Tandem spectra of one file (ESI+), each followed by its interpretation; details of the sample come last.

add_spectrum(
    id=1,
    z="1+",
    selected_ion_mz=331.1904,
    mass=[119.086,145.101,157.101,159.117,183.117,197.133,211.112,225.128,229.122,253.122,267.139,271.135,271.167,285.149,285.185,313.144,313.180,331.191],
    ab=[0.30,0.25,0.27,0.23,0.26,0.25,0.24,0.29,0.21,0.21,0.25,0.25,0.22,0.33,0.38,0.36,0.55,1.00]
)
The ion is C20H27O4+. Estimated probability 1.00. tR 8.0 min.
Peak assignments: 119.086 C9H11+; 159.117 C12H15+; 183.117 C14H15+; 197.133 C15H17+; 211.112 C15H15O+; 225.128 C16H17O+; 267.139 C18H19O2+ (loss of C2H8O2); 285.149 C18H21O3+ (loss of C2H6O); 285.185 C19H25O2+ (loss of CH2O2); 313.180 C20H25O3+ (loss of H2O); 331.191 C20H27O4+ (precursor)

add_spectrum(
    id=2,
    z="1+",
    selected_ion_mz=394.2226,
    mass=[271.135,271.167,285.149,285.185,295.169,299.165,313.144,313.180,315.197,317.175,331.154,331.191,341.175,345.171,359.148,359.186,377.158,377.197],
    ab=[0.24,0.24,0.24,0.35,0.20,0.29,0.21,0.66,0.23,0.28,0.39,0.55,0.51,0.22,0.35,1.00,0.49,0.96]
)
Ion C21H32NO6+, likely [M+NH4]+ of C21H28O6; structure open. Estimated probability 0.98. tR 8.0 min.
Peak assignments: 285.149 C18H21O3+; 285.185 C19H25O2+; 299.165 C19H23O3+ (loss of C2H9NO3); 313.144 C19H21O4+ (loss of C2H11NO2); 313.180 C20H25O3+ (loss of CH7NO3); 315.197 C20H27O3+ (loss of CH5NO3); 317.175 C19H25O4+ (loss of C2H7NO2); 331.191 C20H27O4+ (loss of CH5NO2); 341.175 C21H25O4+ (loss of 2 H2O + NH3); 345.171 C20H25O5+ (loss of CH7NO); 359.186 C21H27O5+ (loss of H2O + NH3); 377.197 C21H29O6+ (loss of NH3)

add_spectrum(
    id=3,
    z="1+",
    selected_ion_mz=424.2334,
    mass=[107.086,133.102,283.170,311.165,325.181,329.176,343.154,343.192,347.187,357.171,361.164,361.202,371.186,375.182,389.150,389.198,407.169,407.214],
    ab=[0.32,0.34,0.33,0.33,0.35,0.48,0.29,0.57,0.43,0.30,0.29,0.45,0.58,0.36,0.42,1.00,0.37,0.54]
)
Ion C22H34NO7+, likely [M+NH4]+ of C22H30O7; structure open. Estimated probability 0.92. tR 8.0 min.
Peak assignments: 107.086 C8H11+; 133.102 C10H13+; 283.170 C19H23O2+; 311.165 C20H23O3+; 325.181 C21H25O3+ (loss of CH9NO4); 329.176 C20H25O4+ (loss of C2H9NO3); 343.192 C21H27O4+ (loss of CH7NO3); 347.187 C20H27O5+ (loss of C2H7NO2); 357.171 C21H25O5+ (loss of CH9NO2); 361.202 C21H29O5+ (loss of CH5NO2); 371.186 C22H27O5+ (loss of 2 H2O + NH3); 375.182 C21H27O6+ (loss of CH7NO); 389.198 C22H29O6+ (loss of H2O + NH3)

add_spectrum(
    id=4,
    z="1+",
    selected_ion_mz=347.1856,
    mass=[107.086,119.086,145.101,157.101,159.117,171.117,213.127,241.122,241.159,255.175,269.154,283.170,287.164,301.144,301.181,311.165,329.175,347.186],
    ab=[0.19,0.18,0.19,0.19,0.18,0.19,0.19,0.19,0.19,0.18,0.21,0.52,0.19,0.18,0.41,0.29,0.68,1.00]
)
The ion is C20H27O5+. Estimated probability 1.00. tR 8.0 min.
Peak assignments: 107.086 C8H11+; 119.086 C9H11+; 159.117 C12H15+; 171.117 C13H15+; 213.127 C15H17O+; 241.159 C17H21O+; 255.175 C18H23O+ (loss of C2H4O4); 269.154 C18H21O2+ (loss of C2H6O3); 283.170 C19H23O2+ (loss of CH2O2 + H2O); 287.164 C18H23O3+ (loss of C2H4O2); 301.144 C18H21O4+ (loss of C2H6O); 301.181 C19H25O3+ (loss of CH2O2); 311.165 C20H23O3+ (loss of 2 H2O); 329.175 C20H25O4+ (loss of H2O); 347.186 C20H27O5+ (precursor)

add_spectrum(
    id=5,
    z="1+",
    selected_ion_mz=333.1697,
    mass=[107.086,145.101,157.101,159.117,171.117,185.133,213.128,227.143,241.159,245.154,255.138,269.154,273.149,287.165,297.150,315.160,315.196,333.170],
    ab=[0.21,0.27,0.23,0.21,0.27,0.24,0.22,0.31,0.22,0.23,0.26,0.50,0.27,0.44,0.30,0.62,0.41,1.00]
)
The ion is C19H25O5+. Estimated probability 1.00. tR 8.0 min.
Peak assignments: 107.086 C8H11+; 159.117 C12H15+; 171.117 C13H15+; 185.133 C14H17+; 213.128 C15H17O+; 227.143 C16H19O+; 241.159 C17H21O+ (loss of C2H4O4); 245.154 C16H21O2+ (loss of C3H4O3); 269.154 C18H21O2+ (loss of CH2O2 + H2O); 273.149 C17H21O3+ (loss of C2H4O2); 287.165 C18H23O3+ (loss of CH2O2); 297.150 C19H21O3+ (loss of 2 H2O); 315.160 C19H23O4+ (loss of H2O); 333.170 C19H25O5+ (precursor)

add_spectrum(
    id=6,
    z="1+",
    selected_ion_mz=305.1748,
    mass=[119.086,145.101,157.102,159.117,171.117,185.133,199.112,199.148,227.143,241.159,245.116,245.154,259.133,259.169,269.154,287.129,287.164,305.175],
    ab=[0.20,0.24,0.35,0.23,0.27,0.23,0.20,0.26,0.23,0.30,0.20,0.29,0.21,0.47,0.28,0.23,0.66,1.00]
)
The ion is C18H25O4+. Estimated probability 1.00. tR 8.1 min.
Peak assignments: 119.086 C9H11+; 159.117 C12H15+; 171.117 C13H15+; 185.133 C14H17+; 199.112 C14H15O+; 199.148 C15H19+; 227.143 C16H19O+ (loss of C2H6O3); 245.154 C16H21O2+ (loss of C2H4O2); 259.169 C17H23O2+ (loss of CH2O2); 269.154 C18H21O2+ (loss of 2 H2O); 287.164 C18H23O3+ (loss of H2O); 305.175 C18H25O4+ (precursor)

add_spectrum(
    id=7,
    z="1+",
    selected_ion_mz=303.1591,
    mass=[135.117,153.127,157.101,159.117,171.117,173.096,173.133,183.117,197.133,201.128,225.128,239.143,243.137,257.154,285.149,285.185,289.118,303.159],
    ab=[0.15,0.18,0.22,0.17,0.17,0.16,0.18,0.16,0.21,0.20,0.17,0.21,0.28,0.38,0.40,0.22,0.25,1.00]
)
The ion is C18H23O4+. Estimated probability 0.99. tR 8.1 min.
Peak assignments: 135.117 C10H15+; 153.127 C10H17O+; 159.117 C12H15+; 171.117 C13H15+; 173.133 C13H17+; 183.117 C14H15+; 197.133 C15H17+; 201.128 C14H17O+; 225.128 C16H17O+ (loss of C2H6O3); 257.154 C17H21O2+ (loss of CH2O2); 285.149 C18H21O3+ (loss of H2O); 303.159 C18H23O4+ (precursor)

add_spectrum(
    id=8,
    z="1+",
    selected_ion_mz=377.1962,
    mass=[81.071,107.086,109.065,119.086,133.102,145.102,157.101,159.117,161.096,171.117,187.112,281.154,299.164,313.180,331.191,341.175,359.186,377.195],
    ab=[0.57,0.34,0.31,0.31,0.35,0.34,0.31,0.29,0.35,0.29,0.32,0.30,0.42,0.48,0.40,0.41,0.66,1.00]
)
Ion C21H29O6+, likely [M+H]+ of C21H28O6; structure open. Estimated probability 0.92. tR 8.1 min.
Peak assignments: 81.071 C6H9+; 107.086 C8H11+; 109.065 C7H9O+; 119.086 C9H11+; 133.102 C10H13+; 159.117 C12H15+; 161.096 C11H13O+; 171.117 C13H15+; 187.112 C13H15O+; 281.154 C19H21O2+ (loss of C2H8O4); 299.164 C19H23O3+ (loss of C2H6O3); 313.180 C20H25O3+ (loss of CH2O2 + H2O); 331.191 C20H27O4+ (loss of CH2O2); 341.175 C21H25O4+ (loss of 2 H2O); 359.186 C21H27O5+ (loss of H2O); 377.195 C21H29O6+ (precursor)

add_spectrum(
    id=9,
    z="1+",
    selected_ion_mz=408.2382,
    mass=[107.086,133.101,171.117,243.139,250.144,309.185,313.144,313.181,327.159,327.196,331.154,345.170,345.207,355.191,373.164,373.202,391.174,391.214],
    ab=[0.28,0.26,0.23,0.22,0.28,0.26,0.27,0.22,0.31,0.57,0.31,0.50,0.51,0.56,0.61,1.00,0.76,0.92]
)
The ion is C22H34NO6+. Estimated probability 0.99. tR 8.1 min.
Peak assignments: 107.086 C8H11+; 133.101 C10H13+; 171.117 C13H15+; 243.139 C16H19O2+; 250.144 C14H20NO3+; 309.185 C21H25O2+ (loss of CH9NO4); 313.144 C19H21O4+ (loss of C3H13NO2); 313.181 C20H25O3+ (loss of C2H9NO3); 327.196 C21H27O3+ (loss of CH7NO3); 331.154 C19H23O5+ (loss of C3H11NO); 345.170 C20H25O5+ (loss of C2H9NO); 345.207 C21H29O4+ (loss of CH5NO2); 355.191 C22H27O4+ (loss of 2 H2O + NH3); 373.202 C22H29O5+ (loss of H2O + NH3); 391.214 C22H31O6+ (loss of NH3)

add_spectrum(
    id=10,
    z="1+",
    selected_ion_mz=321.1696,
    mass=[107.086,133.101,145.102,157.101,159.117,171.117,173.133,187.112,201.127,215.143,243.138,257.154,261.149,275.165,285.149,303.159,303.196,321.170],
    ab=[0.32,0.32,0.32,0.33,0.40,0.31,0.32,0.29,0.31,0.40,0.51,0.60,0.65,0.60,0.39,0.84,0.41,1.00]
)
Ion C18H25O5+, likely [M+H]+ of C18H24O5; structure open. Estimated probability 0.88. tR 8.2 min.
Peak assignments: 107.086 C8H11+; 133.101 C10H13+; 159.117 C12H15+; 171.117 C13H15+; 173.133 C13H17+; 187.112 C13H15O+; 201.127 C14H17O+; 215.143 C15H19O+; 243.138 C16H19O2+ (loss of C2H6O3); 257.154 C17H21O2+ (loss of CH2O2 + H2O); 261.149 C16H21O3+ (loss of C2H4O2); 275.165 C17H23O3+ (loss of CH2O2); 285.149 C18H21O3+ (loss of 2 H2O); 303.159 C18H23O4+ (loss of H2O); 321.170 C18H25O5+ (precursor)

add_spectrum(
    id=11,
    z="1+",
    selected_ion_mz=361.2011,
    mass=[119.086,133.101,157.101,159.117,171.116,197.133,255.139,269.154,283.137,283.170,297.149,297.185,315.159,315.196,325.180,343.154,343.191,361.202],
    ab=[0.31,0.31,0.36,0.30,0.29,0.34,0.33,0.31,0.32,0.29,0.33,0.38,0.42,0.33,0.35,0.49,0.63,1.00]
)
The ion is C21H29O5+. Estimated probability 1.00. tR 8.2 min.
Peak assignments: 119.086 C9H11+; 133.101 C10H13+; 159.117 C12H15+; 197.133 C15H17+; 255.139 C17H19O2+; 269.154 C18H21O2+ (loss of C3H8O3); 283.170 C19H23O2+ (loss of C2H6O3); 297.149 C19H21O3+ (loss of C2H8O2); 315.196 C20H27O3+ (loss of CH2O2); 325.180 C21H25O3+ (loss of 2 H2O); 343.191 C21H27O4+ (loss of H2O); 361.202 C21H29O5+ (precursor)

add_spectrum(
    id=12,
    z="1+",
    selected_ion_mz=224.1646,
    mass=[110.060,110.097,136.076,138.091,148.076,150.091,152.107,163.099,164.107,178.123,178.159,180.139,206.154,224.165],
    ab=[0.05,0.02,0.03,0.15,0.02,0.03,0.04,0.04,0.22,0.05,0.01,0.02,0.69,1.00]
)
Ion C13H22NO2+, likely [M+H]+ of C13H21NO2; structure open. Estimated probability 0.84. tR 8.2 min.
Peak assignments: 110.060 C6H8NO+; 138.091 C8H12NO+ (loss of C5H10O); 150.091 C9H12NO+ (loss of C4H10O); 152.107 C9H14NO+ (loss of C4H8O); 164.107 C10H14NO+ (loss of C3H8O); 178.123 C11H16NO+ (loss of C2H6O); 206.154 C13H20NO+ (loss of H2O); 224.165 C13H22NO2+ (precursor)

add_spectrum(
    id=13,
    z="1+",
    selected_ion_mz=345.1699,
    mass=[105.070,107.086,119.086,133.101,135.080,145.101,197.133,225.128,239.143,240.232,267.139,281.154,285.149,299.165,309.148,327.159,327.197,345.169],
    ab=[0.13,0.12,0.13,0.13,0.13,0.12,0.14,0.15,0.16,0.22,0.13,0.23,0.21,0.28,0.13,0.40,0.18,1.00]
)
The ion is C20H25O5+. Estimated probability 1.00. tR 8.2 min.
Peak assignments: 105.070 C8H9+; 107.086 C8H11+; 119.086 C9H11+; 133.101 C10H13+; 135.080 C9H11O+; 197.133 C15H17+; 225.128 C16H17O+; 239.143 C17H19O+; 267.139 C18H19O2+ (loss of C2H6O3); 281.154 C19H21O2+ (loss of CH2O2 + H2O); 285.149 C18H21O3+ (loss of C2H4O2); 299.165 C19H23O3+ (loss of CH2O2); 327.159 C20H23O4+ (loss of H2O); 345.169 C20H25O5+ (precursor)

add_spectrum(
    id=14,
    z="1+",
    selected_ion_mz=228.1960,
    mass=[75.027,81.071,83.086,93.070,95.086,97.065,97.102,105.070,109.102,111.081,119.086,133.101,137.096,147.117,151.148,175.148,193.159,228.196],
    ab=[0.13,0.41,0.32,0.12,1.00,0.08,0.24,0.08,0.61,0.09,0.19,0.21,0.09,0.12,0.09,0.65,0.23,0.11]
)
The ion is C13H26NO2+. Class: Fatty Acyls. Estimated probability 1.00. tR 8.2 min.
Peak assignments: 81.071 C6H9+; 83.086 C6H11+; 93.070 C7H9+; 95.086 C7H11+; 97.065 C6H9O+; 97.102 C7H13+; 105.070 C8H9+; 109.102 C8H13+; 111.081 C7H11O+; 119.086 C9H11+; 133.101 C10H13+ (loss of C3H13NO2); 147.117 C11H15+ (loss of C2H11NO2); 151.148 C11H19+ (loss of C2H7NO2); 175.148 C13H19+ (loss of 2 H2O + NH3); 193.159 C13H21O+ (loss of H2O + NH3); 228.196 C13H26NO2+ (precursor)

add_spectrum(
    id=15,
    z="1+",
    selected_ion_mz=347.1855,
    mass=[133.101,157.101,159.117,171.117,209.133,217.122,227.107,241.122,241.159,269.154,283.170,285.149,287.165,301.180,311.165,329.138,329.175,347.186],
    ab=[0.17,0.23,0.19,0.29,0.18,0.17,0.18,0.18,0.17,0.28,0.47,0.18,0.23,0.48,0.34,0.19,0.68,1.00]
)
The ion is C20H27O5+. Estimated probability 1.00. tR 8.2 min.
Peak assignments: 133.101 C10H13+; 159.117 C12H15+; 171.117 C13H15+; 209.133 C16H17+; 217.122 C14H17O2+; 227.107 C15H15O2+; 241.159 C17H21O+; 269.154 C18H21O2+ (loss of C2H6O3); 283.170 C19H23O2+ (loss of CH2O2 + H2O); 285.149 C18H21O3+ (loss of C2H6O2); 287.165 C18H23O3+ (loss of C2H4O2); 301.180 C19H25O3+ (loss of CH2O2); 311.165 C20H23O3+ (loss of 2 H2O); 329.175 C20H25O4+ (loss of H2O); 347.186 C20H27O5+ (precursor)

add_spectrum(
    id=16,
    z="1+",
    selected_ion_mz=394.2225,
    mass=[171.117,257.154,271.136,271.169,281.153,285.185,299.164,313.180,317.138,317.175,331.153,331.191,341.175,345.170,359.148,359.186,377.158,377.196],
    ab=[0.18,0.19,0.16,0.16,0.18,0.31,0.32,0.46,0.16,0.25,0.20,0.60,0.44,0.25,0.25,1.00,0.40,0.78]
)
Ion C21H32NO6+, likely [M+NH4]+ of C21H28O6; structure open. Estimated probability 0.99. tR 8.3 min.
Peak assignments: 171.117 C13H15+; 257.154 C17H21O2+; 299.164 C19H23O3+ (loss of C2H9NO3); 317.175 C19H25O4+ (loss of C2H7NO2); 331.191 C20H27O4+ (loss of CH5NO2); 345.170 C20H25O5+ (loss of CH7NO); 359.186 C21H27O5+ (loss of H2O + NH3); 377.196 C21H29O6+ (loss of NH3)

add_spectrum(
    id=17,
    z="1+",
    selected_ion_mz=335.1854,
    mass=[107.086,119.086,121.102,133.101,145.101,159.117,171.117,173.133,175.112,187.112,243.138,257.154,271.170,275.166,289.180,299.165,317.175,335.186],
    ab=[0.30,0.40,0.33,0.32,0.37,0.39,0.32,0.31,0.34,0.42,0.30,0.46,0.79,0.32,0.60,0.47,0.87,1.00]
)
The ion is C19H27O5+. Estimated probability 1.00. tR 8.3 min.
Peak assignments: 107.086 C8H11+; 119.086 C9H11+; 121.102 C9H13+; 133.101 C10H13+; 159.117 C12H15+; 171.117 C13H15+; 173.133 C13H17+; 175.112 C12H15O+; 187.112 C13H15O+; 243.138 C16H19O2+ (loss of C3H8O3); 257.154 C17H21O2+ (loss of C2H6O3); 271.170 C18H23O2+ (loss of CH2O2 + H2O); 275.166 C17H23O3+ (loss of C2H4O2); 289.180 C18H25O3+ (loss of CH2O2); 299.165 C19H23O3+ (loss of 2 H2O); 317.175 C19H25O4+ (loss of H2O); 335.186 C19H27O5+ (precursor)

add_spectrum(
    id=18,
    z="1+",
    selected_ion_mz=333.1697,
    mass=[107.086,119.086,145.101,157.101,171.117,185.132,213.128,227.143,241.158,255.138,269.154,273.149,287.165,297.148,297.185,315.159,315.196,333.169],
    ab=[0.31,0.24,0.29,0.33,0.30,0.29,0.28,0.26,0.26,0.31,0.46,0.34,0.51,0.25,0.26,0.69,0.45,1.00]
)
The ion is C19H25O5+. Estimated probability 1.00. tR 8.3 min.
Peak assignments: 107.086 C8H11+; 119.086 C9H11+; 171.117 C13H15+; 185.132 C14H17+; 213.128 C15H17O+; 255.138 C17H19O2+ (loss of C2H6O3); 269.154 C18H21O2+ (loss of CH2O2 + H2O); 273.149 C17H21O3+ (loss of C2H4O2); 287.165 C18H23O3+ (loss of CH2O2); 315.159 C19H23O4+ (loss of H2O); 333.169 C19H25O5+ (precursor)

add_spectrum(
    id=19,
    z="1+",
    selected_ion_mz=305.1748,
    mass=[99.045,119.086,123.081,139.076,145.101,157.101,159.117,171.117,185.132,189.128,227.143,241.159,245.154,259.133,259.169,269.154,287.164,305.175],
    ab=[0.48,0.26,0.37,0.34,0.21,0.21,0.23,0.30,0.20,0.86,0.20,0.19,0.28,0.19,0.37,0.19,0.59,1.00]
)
The ion is C18H25O4+. Estimated probability 1.00. tR 8.3 min.
Peak assignments: 99.045 C5H7O2+; 119.086 C9H11+; 123.081 C8H11O+; 139.076 C8H11O2+; 159.117 C12H15+; 171.117 C13H15+; 185.132 C14H17+; 189.128 C13H17O+; 227.143 C16H19O+ (loss of C2H6O3); 245.154 C16H21O2+ (loss of C2H4O2); 259.133 C16H19O3+ (loss of C2H6O); 259.169 C17H23O2+ (loss of CH2O2); 269.154 C18H21O2+ (loss of 2 H2O); 287.164 C18H23O3+ (loss of H2O); 305.175 C18H25O4+ (precursor)

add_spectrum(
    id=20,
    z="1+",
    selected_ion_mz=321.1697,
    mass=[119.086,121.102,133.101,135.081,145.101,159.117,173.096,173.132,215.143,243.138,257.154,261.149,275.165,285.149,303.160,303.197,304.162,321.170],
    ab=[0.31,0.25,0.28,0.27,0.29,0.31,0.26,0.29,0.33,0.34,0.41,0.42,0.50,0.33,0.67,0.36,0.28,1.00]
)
Ion C18H25O5+, likely [M+H]+ of C18H24O5; structure open. Estimated probability 0.89. tR 8.3 min.
Peak assignments: 119.086 C9H11+; 121.102 C9H13+; 133.101 C10H13+; 135.081 C9H11O+; 159.117 C12H15+; 173.132 C13H17+; 215.143 C15H19O+; 243.138 C16H19O2+ (loss of C2H6O3); 257.154 C17H21O2+ (loss of CH2O2 + H2O); 261.149 C16H21O3+ (loss of C2H4O2); 275.165 C17H23O3+ (loss of CH2O2); 285.149 C18H21O3+ (loss of 2 H2O); 303.160 C18H23O4+ (loss of H2O); 321.170 C18H25O5+ (precursor)

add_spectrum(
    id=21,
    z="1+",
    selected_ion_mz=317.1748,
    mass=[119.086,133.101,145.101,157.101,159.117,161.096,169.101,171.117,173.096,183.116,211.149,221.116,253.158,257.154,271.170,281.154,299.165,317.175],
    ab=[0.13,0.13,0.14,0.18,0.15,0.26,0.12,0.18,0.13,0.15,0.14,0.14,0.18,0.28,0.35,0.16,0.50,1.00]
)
The ion is C19H25O4+. Estimated probability 1.00. tR 8.3 min.
Peak assignments: 119.086 C9H11+; 133.101 C10H13+; 159.117 C12H15+; 161.096 C11H13O+; 169.101 C13H13+; 171.117 C13H15+; 211.149 C16H19+; 257.154 C17H21O2+ (loss of C2H4O2); 271.170 C18H23O2+ (loss of CH2O2); 281.154 C19H21O2+ (loss of 2 H2O); 299.165 C19H23O3+ (loss of H2O); 317.175 C19H25O4+ (precursor)

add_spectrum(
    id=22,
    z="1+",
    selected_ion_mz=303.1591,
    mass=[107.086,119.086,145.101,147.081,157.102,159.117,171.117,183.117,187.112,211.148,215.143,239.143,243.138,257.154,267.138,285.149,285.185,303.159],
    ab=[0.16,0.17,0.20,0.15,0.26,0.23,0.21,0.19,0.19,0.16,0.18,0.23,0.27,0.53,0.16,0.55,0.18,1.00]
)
The ion is C18H23O4+. Estimated probability 1.00. tR 8.3 min.
Peak assignments: 107.086 C8H11+; 119.086 C9H11+; 147.081 C10H11O+; 159.117 C12H15+; 171.117 C13H15+; 183.117 C14H15+; 187.112 C13H15O+; 211.148 C16H19+ (loss of C2H4O4); 215.143 C15H19O+ (loss of C3H4O3); 243.138 C16H19O2+ (loss of C2H4O2); 257.154 C17H21O2+ (loss of CH2O2); 285.149 C18H21O3+ (loss of H2O); 303.159 C18H23O4+ (precursor)

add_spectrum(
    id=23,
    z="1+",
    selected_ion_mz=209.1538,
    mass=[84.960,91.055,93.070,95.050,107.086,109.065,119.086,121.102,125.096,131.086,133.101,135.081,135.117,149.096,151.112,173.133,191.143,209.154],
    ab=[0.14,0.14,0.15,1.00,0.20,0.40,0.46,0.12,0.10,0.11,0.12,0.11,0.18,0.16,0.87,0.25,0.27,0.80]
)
The ion is C13H21O2+. Estimated probability 1.00. tR 8.3 min.
Peak assignments: 91.055 C7H7+; 93.070 C7H9+; 95.050 C6H7O+; 107.086 C8H11+; 109.065 C7H9O+; 119.086 C9H11+ (loss of C4H10O2); 121.102 C9H13+ (loss of C4H8O2); 125.096 C8H13O+ (loss of C5H8O); 131.086 C10H11+ (loss of C3H10O2); 133.101 C10H13+ (loss of C3H8O2); 135.081 C9H11O+ (loss of C4H10O); 135.117 C10H15+ (loss of C3H6O2); 149.096 C10H13O+ (loss of C3H8O); 151.112 C10H15O+ (loss of C3H6O); 173.133 C13H17+ (loss of 2 H2O); 191.143 C13H19O+ (loss of H2O); 209.154 C13H21O2+ (precursor)

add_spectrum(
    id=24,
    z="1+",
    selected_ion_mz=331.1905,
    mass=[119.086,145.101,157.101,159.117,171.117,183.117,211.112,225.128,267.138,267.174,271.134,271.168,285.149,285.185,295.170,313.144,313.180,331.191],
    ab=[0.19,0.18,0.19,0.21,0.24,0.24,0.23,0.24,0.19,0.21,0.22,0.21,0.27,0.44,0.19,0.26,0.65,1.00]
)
The ion is C20H27O4+. Estimated probability 1.00. tR 8.3 min.
Peak assignments: 119.086 C9H11+; 159.117 C12H15+; 171.117 C13H15+; 183.117 C14H15+; 211.112 C15H15O+; 225.128 C16H17O+; 267.138 C18H19O2+ (loss of C2H8O2); 271.134 C17H19O3+ (loss of C3H8O); 285.149 C18H21O3+ (loss of C2H6O); 285.185 C19H25O2+ (loss of CH2O2); 295.170 C20H23O2+ (loss of 2 H2O); 313.180 C20H25O3+ (loss of H2O); 331.191 C20H27O4+ (precursor)

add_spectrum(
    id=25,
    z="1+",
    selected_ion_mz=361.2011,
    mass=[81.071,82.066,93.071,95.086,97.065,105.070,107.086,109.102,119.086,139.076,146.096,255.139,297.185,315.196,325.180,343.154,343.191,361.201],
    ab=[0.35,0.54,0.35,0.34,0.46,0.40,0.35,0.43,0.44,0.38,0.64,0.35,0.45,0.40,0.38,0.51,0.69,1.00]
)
The ion is C21H29O5+. Estimated probability 0.99. tR 8.4 min.
Peak assignments: 81.071 C6H9+; 93.071 C7H9+; 95.086 C7H11+; 97.065 C6H9O+; 105.070 C8H9+; 107.086 C8H11+; 109.102 C8H13+; 119.086 C9H11+; 139.076 C8H11O2+; 255.139 C17H19O2+; 315.196 C20H27O3+ (loss of CH2O2); 325.180 C21H25O3+ (loss of 2 H2O); 343.191 C21H27O4+ (loss of H2O); 361.201 C21H29O5+ (precursor)

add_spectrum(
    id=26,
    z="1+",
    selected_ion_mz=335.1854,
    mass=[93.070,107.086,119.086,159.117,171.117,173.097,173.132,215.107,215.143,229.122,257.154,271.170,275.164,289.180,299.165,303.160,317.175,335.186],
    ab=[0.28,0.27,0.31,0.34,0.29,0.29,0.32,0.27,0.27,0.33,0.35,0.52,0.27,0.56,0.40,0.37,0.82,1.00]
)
The ion is C19H27O5+. Estimated probability 1.00. tR 8.4 min.
Peak assignments: 93.070 C7H9+; 107.086 C8H11+; 119.086 C9H11+; 159.117 C12H15+; 171.117 C13H15+; 173.132 C13H17+; 215.107 C14H15O2+; 215.143 C15H19O+; 257.154 C17H21O2+ (loss of C2H6O3); 271.170 C18H23O2+ (loss of CH2O2 + H2O); 289.180 C18H25O3+ (loss of CH2O2); 299.165 C19H23O3+ (loss of 2 H2O); 303.160 C18H23O4+ (loss of CH4O); 317.175 C19H25O4+ (loss of H2O); 335.186 C19H27O5+ (precursor)

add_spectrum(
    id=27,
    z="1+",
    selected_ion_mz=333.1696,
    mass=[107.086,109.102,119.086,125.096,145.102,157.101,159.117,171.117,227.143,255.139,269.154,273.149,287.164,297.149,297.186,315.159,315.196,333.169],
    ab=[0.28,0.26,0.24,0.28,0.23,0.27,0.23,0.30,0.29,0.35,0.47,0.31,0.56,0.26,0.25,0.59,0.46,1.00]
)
The ion is C19H25O5+. Estimated probability 1.00. tR 8.4 min.
Peak assignments: 107.086 C8H11+; 109.102 C8H13+; 119.086 C9H11+; 125.096 C8H13O+; 159.117 C12H15+; 171.117 C13H15+; 227.143 C16H19O+; 255.139 C17H19O2+ (loss of C2H6O3); 269.154 C18H21O2+ (loss of CH2O2 + H2O); 273.149 C17H21O3+ (loss of C2H4O2); 287.164 C18H23O3+ (loss of CH2O2); 297.149 C19H21O3+ (loss of 2 H2O); 315.159 C19H23O4+ (loss of H2O); 333.169 C19H25O5+ (precursor)

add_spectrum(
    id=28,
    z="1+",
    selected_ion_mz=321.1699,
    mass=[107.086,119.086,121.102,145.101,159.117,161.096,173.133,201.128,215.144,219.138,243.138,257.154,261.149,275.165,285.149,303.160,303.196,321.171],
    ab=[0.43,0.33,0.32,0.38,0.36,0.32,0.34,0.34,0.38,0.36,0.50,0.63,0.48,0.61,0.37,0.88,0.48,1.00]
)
Ion C18H25O5+, likely [M+H]+ of C18H24O5; structure open. Estimated probability 0.90. tR 8.4 min.
Peak assignments: 107.086 C8H11+; 119.086 C9H11+; 121.102 C9H13+; 159.117 C12H15+; 161.096 C11H13O+; 173.133 C13H17+; 201.128 C14H17O+; 215.144 C15H19O+; 219.138 C14H19O2+; 243.138 C16H19O2+ (loss of C2H6O3); 257.154 C17H21O2+ (loss of CH2O2 + H2O); 261.149 C16H21O3+ (loss of C2H4O2); 275.165 C17H23O3+ (loss of CH2O2); 285.149 C18H21O3+ (loss of 2 H2O); 303.160 C18H23O4+ (loss of H2O); 321.171 C18H25O5+ (precursor)

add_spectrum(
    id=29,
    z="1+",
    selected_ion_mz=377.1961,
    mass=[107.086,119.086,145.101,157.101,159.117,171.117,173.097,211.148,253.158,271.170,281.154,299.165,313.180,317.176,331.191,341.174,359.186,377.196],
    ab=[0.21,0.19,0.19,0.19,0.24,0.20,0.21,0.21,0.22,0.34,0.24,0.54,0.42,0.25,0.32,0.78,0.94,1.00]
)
Ion C21H29O6+, likely [M+H]+ of C21H28O6; structure open. Class: Prenol lipids. Estimated probability 0.94. tR 8.4 min.
Peak assignments: 107.086 C8H11+; 119.086 C9H11+; 159.117 C12H15+; 171.117 C13H15+; 211.148 C16H19+; 271.170 C18H23O2+; 281.154 C19H21O2+ (loss of C2H8O4); 299.165 C19H23O3+ (loss of C2H6O3); 313.180 C20H25O3+ (loss of CH2O2 + H2O); 317.176 C19H25O4+ (loss of C2H4O2); 331.191 C20H27O4+ (loss of CH2O2); 359.186 C21H27O5+ (loss of H2O); 377.196 C21H29O6+ (precursor)

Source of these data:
Source given for the study: environmental samples
MS platform: Q Exactive
Preparation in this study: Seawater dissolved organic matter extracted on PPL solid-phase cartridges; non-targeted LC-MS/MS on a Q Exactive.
Extract: PPL solid-phase extraction
Material: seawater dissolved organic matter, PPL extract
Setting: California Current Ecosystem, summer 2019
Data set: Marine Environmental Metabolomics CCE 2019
